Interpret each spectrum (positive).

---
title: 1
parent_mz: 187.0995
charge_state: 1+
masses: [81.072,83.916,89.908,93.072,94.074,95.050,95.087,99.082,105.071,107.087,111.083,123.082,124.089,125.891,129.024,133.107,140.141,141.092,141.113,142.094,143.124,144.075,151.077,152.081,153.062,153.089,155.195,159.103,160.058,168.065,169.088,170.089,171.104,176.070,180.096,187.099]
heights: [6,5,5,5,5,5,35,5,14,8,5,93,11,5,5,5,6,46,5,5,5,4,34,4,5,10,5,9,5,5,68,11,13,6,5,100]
C9H15O4+; most likely C9H14O4 as [M+H]+. No structure assigned. Estimated probability 0.92. It comes off at 141 s.
Candidates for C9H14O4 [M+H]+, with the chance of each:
- 3-(7-oxooxepan-2-yl)propanoic acid, O=C(O)CCC1CCCCC(=O)O1 6%
- not listed 94%
Peak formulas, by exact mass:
- 187.099 C9H15O4+ (precursor)
- 169.088 C9H13O3+ (H2O lost)
- 159.103 C8H15O3+ (CO lost)
- 151.077 C9H11O2+ (2 H2O lost)
- 141.092 C8H13O2+ (CH2O2 lost)
- 123.082 C8H11O+ (CH2O2 + H2O lost)
- 111.083 C7H11O+ (C2H4O3 lost)
- 107.087 C8H11+ (CH4O4 lost)
- 105.071 C8H9+ (CH6O4 lost)
- 99.082 C6H11O+ (C3H4O3 lost)
- 95.087 C7H11+ (C2H4O4 lost)
- 95.050 C6H7O+ (C3H8O3 lost)
- 93.072 C7H9+ (C2H6O4 lost)
- 81.072 C6H9+

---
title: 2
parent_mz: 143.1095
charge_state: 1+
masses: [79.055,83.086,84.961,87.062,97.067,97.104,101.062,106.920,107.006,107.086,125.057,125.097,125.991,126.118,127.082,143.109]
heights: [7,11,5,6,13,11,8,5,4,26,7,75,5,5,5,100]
C8H15O2+; most likely C8H14O2 as [M+H]+. No structure assigned. Estimated probability 0.96. It comes off at 51 s.
Candidates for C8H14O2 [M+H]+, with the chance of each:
- gamma-Octanolactone, CCCCC1CCC(=O)O1 20%
- CCCC1CCCC(=O)O1 8%
- not listed 72%
Peak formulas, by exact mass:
- 143.109 C8H15O2+ (precursor)
- 125.097 C8H13O+ (H2O lost)
- 107.086 C8H11+ (2 H2O lost)
- 97.067 C6H9O+ (C2H6O lost)
- 83.086 C6H11+ (C2H4O2 lost)
- 79.055 C6H7+ (C2H8O2 lost)

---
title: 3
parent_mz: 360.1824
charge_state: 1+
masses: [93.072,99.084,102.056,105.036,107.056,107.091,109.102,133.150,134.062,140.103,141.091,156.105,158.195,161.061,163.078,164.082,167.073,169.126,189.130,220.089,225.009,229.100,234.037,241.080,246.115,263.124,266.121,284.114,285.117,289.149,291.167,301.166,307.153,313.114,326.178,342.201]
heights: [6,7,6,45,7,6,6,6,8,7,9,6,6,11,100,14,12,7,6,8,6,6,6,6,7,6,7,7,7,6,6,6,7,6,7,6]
Composition C20H26NO5+; not identified further. Estimated probability 0.91. It comes off at 167 s.
Peak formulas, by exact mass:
- 266.121 C17H16NO2+ (C3H10O3 lost)
- 246.115 C14H16NO3+
- 189.130 C13H17O+
- 167.073 C9H11O3+
- 163.078 C10H11O2+
- 161.061 C10H9O2+
- 156.105 C8H14NO2+
- 141.091 C8H13O2+
- 134.062 C8H8NO+
- 109.102 C8H13+
- 102.056 C4H8NO2+
- 93.072 C7H9+

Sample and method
Organism: Homo sapiens
Mass spectrometer: maXis
Preparation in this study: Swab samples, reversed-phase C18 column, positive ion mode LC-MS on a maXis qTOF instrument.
Material: skin swab, navel
Method: C18 column, positive mode, maXis
Data set: Surferbiome Morocco
Keywords: surferbiome, americangut
